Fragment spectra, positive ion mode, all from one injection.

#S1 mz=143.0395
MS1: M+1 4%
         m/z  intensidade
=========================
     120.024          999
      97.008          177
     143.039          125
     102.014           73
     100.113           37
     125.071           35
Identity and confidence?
No annotation. tR 1131 s. CE 35.

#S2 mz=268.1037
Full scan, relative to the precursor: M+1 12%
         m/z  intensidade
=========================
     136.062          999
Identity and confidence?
Ion formula C10H14N5O4+; adduct and structure open. tR 1156 s. CE 35.
Annotated peaks: 136.062: C5H6N5+
Candidates for C10H13N5O4 [M+H]+, with the chance of each: Adenosine, Nc1ncnc2c1ncn2C1OC(CO)C(O)C1O: 0.27; 2-(hydroxymethyl)-5-(2-imino-1H-purin-9-yl)oxolane-3,4-diol, N=c1nc2c(c[nH]1)ncn2C1OC(CO)C(O)C1O: 0.03; not listed: 0.70

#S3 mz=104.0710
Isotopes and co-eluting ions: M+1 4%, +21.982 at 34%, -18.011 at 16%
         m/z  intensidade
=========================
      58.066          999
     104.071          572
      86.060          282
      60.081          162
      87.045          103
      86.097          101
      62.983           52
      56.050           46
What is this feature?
Ion formula C4H10NO2+; adduct and structure open. tR 1142 s. CE 35.
Annotated peaks: 56.050: C3H6N+ (loss of CH4O2); 58.066: C3H8N+ (loss of CH2O2); 60.081: C3H10N+ (loss of CO2); 86.060: C4H8NO+ (loss of H2O); 87.045: C4H7O2+ (loss of NH3); 104.071: C4H10NO2+ (precursor)

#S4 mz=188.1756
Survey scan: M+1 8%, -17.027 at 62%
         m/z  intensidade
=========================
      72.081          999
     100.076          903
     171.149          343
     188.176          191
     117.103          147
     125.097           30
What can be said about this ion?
N1-Acetylspermidine, C9H21N3O, [M+H]+, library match (level 2). SMILES CC(=O)NCCCNCCCCN. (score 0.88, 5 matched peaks). tR 1129 s. CE 35.
Annotated peaks: 72.081: C4H10N+ from *CCCCN; 100.076: C5H10NO+ from *CCCNC(C)=O; 117.103: C5H13N2O+ from *NCCCNC(C)=O; 171.149: C9H19N2O+ (loss of NH3); 188.176: C9H22N3O+ (precursor)

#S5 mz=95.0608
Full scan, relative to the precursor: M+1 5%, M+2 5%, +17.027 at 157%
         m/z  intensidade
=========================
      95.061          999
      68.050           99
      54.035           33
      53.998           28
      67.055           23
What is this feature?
Ion formula C5H7N2+; adduct and structure open. tR 1153 s. CE 35.
Annotated peaks: 54.035: C3H4N+ (loss of C2H3N); 68.050: C4H6N+ (loss of HCN); 95.061: C5H7N2+ (precursor)

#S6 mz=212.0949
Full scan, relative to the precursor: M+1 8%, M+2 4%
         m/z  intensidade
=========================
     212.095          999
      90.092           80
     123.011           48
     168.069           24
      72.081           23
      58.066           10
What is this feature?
Ion formula C7H18NO4S+; adduct and structure open. Likely class: Organic sulfonic acids and derivatives. tR 1139 s. CE 35.
Annotated peaks: 58.066: C3H8N+; 72.081: C4H10N+; 90.092: C4H12NO+; 123.011: C3H7O3S+ (loss of C4H11NO); 168.069: C5H14NO3S+ (loss of C2H4O); 212.095: C7H18NO4S+ (precursor)
Candidates for C7H17NO4S [M+H]+, with the chance of each: C[N+](C)(CCO)CCCS(=O)(=O)[O-]: 0.30; not listed: 0.70

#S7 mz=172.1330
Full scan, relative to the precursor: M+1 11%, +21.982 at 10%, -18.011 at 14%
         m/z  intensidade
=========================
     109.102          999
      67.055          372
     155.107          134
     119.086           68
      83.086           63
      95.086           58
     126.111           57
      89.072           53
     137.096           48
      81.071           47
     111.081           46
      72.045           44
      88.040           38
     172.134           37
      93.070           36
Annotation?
Ion formula C9H18NO2+; adduct and structure open. tR 1163 s. CE 35.
Annotated peaks: 67.055: C5H7+; 81.071: C6H9+ (loss of C3H9NO2); 83.086: C6H11+ (loss of C3H7NO2); 95.086: C7H11+ (loss of C2H7NO2); 109.102: C8H13+ (loss of CH5NO2); 111.081: C7H11O+ (loss of C2H7NO); 119.086: C9H11+ (loss of 2 H2O + NH3); 137.096: C9H13O+ (loss of H2O + NH3); 155.107: C9H15O2+ (loss of NH3); 172.134: C9H18NO2+ (precursor)

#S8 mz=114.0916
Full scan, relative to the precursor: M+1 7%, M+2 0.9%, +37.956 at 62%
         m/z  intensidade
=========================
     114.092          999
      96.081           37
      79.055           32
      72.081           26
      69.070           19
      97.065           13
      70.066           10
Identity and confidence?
Ion formula C6H12NO+; adduct and structure open. tR 1160 s. CE 35.
Annotated peaks: 69.070: C5H9+ (loss of CH3NO); 70.066: C4H8N+ (loss of C2H4O); 72.081: C4H10N+ (loss of C2H2O); 79.055: C6H7+ (loss of H2O + NH3); 96.081: C6H10N+ (loss of H2O); 97.065: C6H9O+ (loss of NH3); 114.092: C6H12NO+ (precursor)

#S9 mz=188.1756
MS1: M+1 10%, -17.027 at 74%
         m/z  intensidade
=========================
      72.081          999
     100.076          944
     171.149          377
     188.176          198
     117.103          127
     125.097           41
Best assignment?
[M+H]+, C9H21N3O, CC(=O)NCCCNCCCCN, N1-Acetylspermidine [level 2]. Compound class: Organic acids and derivatives / Carboximidic acids and derivatives. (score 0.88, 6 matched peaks). tR 1150 s. CE 35.
Annotated peaks: 72.081: C4H10N+ from *CCCCN; 100.076: C5H10NO+ from *CCCNC(C)=O; 117.103: C5H13N2O+ from *NCCCNC(C)=O; 171.149: C9H19N2O+ (loss of NH3); 188.176: C9H22N3O+ (precursor)

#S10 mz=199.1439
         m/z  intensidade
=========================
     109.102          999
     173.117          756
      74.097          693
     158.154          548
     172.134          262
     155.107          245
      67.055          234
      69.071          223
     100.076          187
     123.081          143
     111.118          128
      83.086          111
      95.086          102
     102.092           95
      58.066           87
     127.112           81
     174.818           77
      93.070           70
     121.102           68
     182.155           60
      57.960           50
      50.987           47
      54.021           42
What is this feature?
Ion formula C10H19N2O2+; adduct and structure open. tR 1123 s. CE 35.
Annotated peaks: 58.066: C3H8N+; 67.055: C5H7+; 69.071: C5H9+; 74.097: C4H12N+; 83.086: C6H11+; 93.070: C7H9+; 95.086: C7H11+; 100.076: C5H10NO+ (loss of C5H9NO); 102.092: C5H12NO+ (loss of C5H7NO); 109.102: C8H13+ (loss of C2H6N2O2); 111.118: C8H15+ (loss of C2H4N2O2); 121.102: C9H13+ (loss of CH6N2O2); 123.081: C8H11O+ (loss of C2H8N2O); 127.112: C8H15O+ (loss of C2H4N2O); 155.107: C9H15O2+ (loss of CH4N2); 172.134: C9H18NO2+ (loss of HCN)

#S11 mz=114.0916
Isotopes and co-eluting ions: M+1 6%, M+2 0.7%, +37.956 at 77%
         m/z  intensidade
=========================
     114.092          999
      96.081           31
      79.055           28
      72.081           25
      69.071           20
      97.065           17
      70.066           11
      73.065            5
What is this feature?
Ion formula C6H12NO+; adduct and structure open. tR 1117 s. CE 35.
Annotated peaks: 69.071: C5H9+ (loss of CH3NO); 70.066: C4H8N+ (loss of C2H4O); 72.081: C4H10N+ (loss of C2H2O); 73.065: C4H9O+ (loss of C2H3N); 79.055: C6H7+ (loss of H2O + NH3); 96.081: C6H10N+ (loss of H2O); 97.065: C6H9O+ (loss of NH3); 114.092: C6H12NO+ (precursor)

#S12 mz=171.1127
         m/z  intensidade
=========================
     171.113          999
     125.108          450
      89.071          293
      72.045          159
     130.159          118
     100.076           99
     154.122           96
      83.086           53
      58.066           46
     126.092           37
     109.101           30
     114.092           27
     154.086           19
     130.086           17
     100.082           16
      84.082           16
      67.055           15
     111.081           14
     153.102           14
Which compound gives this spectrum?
Ion formula C8H15N2O2+; adduct and structure open. tR 1132 s. CE 35.
Annotated peaks: 58.066: C3H8N+; 72.045: C3H6NO+ (loss of C5H9NO); 83.086: C6H11+ (loss of C2H4N2O2); 89.071: C3H9N2O+ (loss of C5H6O); 100.076: C5H10NO+ (loss of C3H5NO); 114.092: C6H12NO+ (loss of C2H3NO); 125.108: C7H13N2+ (loss of CH2O2); 126.092: C7H12NO+ (loss of CH3NO); 154.086: C8H12NO2+ (loss of NH3); 171.113: C8H15N2O2+ (precursor)
Candidates for C8H14N2O2 [M+H]+, with the chance of each: 2-methyl-5-propan-2-yl-2,5-dihydropyrazine-3,6-diol, CC1N=C(O)C(C(C)C)N=C1O: 0.10; 1,5-diazecane-2,6-dione, O=C1CCCCNC(=O)CCN1: 0.05; not listed: 0.85

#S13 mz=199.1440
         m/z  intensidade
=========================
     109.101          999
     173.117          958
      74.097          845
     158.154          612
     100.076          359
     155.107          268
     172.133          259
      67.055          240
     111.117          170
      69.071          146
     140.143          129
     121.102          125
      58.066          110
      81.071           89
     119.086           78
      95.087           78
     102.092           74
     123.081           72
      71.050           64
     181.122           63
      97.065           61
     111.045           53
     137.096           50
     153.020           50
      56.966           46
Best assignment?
Ion formula C10H19N2O2+; adduct and structure open. tR 1144 s. CE 35.
Annotated peaks: 58.066: C3H8N+; 67.055: C5H7+; 69.071: C5H9+; 71.050: C4H7O+; 74.097: C4H12N+; 81.071: C6H9+; 95.087: C7H11+; 97.065: C6H9O+; 100.076: C5H10NO+ (loss of C5H9NO); 102.092: C5H12NO+ (loss of C5H7NO); 109.101: C8H13+ (loss of C2H6N2O2); 111.045: C6H7O2+ (loss of C4H12N2); 111.117: C8H15+ (loss of C2H4N2O2); 119.086: C9H11+ (loss of CH8N2O2); 121.102: C9H13+ (loss of CH6N2O2); 123.081: C8H11O+ (loss of C2H8N2O); 137.096: C9H13O+ (loss of CH6N2O); 140.143: C9H18N+ (loss of CHNO2); 155.107: C9H15O2+ (loss of CH4N2); 172.133: C9H18NO2+ (loss of HCN)

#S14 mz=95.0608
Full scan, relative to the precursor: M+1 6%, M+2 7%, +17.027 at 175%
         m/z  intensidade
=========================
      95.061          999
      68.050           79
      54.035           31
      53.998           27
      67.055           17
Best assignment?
Ion formula C5H7N2+; adduct and structure open. tR 1131 s. CE 35.
Annotated peaks: 54.035: C3H4N+ (loss of C2H3N); 68.050: C4H6N+ (loss of HCN); 95.061: C5H7N2+ (precursor)

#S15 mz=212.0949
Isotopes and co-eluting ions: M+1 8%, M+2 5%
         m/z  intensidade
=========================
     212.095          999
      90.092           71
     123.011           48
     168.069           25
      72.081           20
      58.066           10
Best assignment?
Ion formula C7H18NO4S+; adduct and structure open. Likely class: Organic sulfonic acids and derivatives. tR 1160 s. CE 35.
Annotated peaks: 58.066: C3H8N+; 72.081: C4H10N+; 90.092: C4H12NO+; 123.011: C3H7O3S+ (loss of C4H11NO); 168.069: C5H14NO3S+ (loss of C2H4O); 212.095: C7H18NO4S+ (precursor)
Candidates for C7H17NO4S [M+H]+, with the chance of each: C[N+](C)(CCO)CCCS(=O)(=O)[O-]: 0.30; not listed: 0.70

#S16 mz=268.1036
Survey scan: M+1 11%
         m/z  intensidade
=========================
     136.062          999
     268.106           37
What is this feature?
Ion formula C10H14N5O4+; adduct and structure open. tR 1134 s. CE 35.
Annotated peaks: 136.062: C5H6N5+; 268.106: C10H14N5O4+ (precursor)
Candidates for C10H13N5O4 [M+H]+, with the chance of each: Adenosine, Nc1ncnc2c1ncn2C1OC(CO)C(O)C1O: 0.15; 2-(6-aminopurin-9-yl)-5-methoxyoxolane-3,4-diol, COC1OC(n2cnc3c(N)ncnc32)C(O)C1O: 0.05; 2-(hydroxymethyl)-5-(2-imino-1H-purin-9-yl)oxolane-3,4-diol, N=c1nc2c(c[nH]1)ncn2C1OC(CO)C(O)C1O: 0.05; not listed: 0.75

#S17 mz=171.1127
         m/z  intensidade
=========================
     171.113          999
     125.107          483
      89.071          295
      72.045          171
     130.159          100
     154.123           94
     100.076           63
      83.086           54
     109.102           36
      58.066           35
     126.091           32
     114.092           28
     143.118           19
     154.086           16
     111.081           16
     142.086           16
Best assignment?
Ion formula C8H15N2O2+; adduct and structure open. tR 1154 s. CE 35.
Annotated peaks: 58.066: C3H8N+; 72.045: C3H6NO+ (loss of C5H9NO); 83.086: C6H11+ (loss of C2H4N2O2); 89.071: C3H9N2O+ (loss of C5H6O); 100.076: C5H10NO+ (loss of C3H5NO); 114.092: C6H12NO+ (loss of C2H3NO); 125.107: C7H13N2+ (loss of CH2O2); 126.091: C7H12NO+ (loss of CH3NO); 143.118: C7H15N2O+ (loss of CO); 171.113: C8H15N2O2+ (precursor)
Candidates for C8H14N2O2 [M+H]+, with the chance of each: 2-methyl-5-propan-2-yl-2,5-dihydropyrazine-3,6-diol, CC1N=C(O)C(C(C)C)N=C1O: 0.10; 1,5-diazecane-2,6-dione, O=C1CCCCNC(=O)CCN1: 0.05; not listed: 0.85

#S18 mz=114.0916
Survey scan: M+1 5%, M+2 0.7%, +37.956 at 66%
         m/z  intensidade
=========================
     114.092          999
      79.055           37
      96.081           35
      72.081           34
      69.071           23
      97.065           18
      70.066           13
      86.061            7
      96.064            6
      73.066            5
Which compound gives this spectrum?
Ion formula C6H12NO+; adduct and structure open. tR 1138 s. CE 35.
Annotated peaks: 69.071: C5H9+ (loss of CH3NO); 70.066: C4H8N+ (loss of C2H4O); 72.081: C4H10N+ (loss of C2H2O); 73.066: C4H9O+ (loss of C2H3N); 79.055: C6H7+ (loss of H2O + NH3); 86.061: C4H8NO+ (loss of C2H4); 96.081: C6H10N+ (loss of H2O); 97.065: C6H9O+ (loss of NH3); 114.092: C6H12NO+ (precursor)
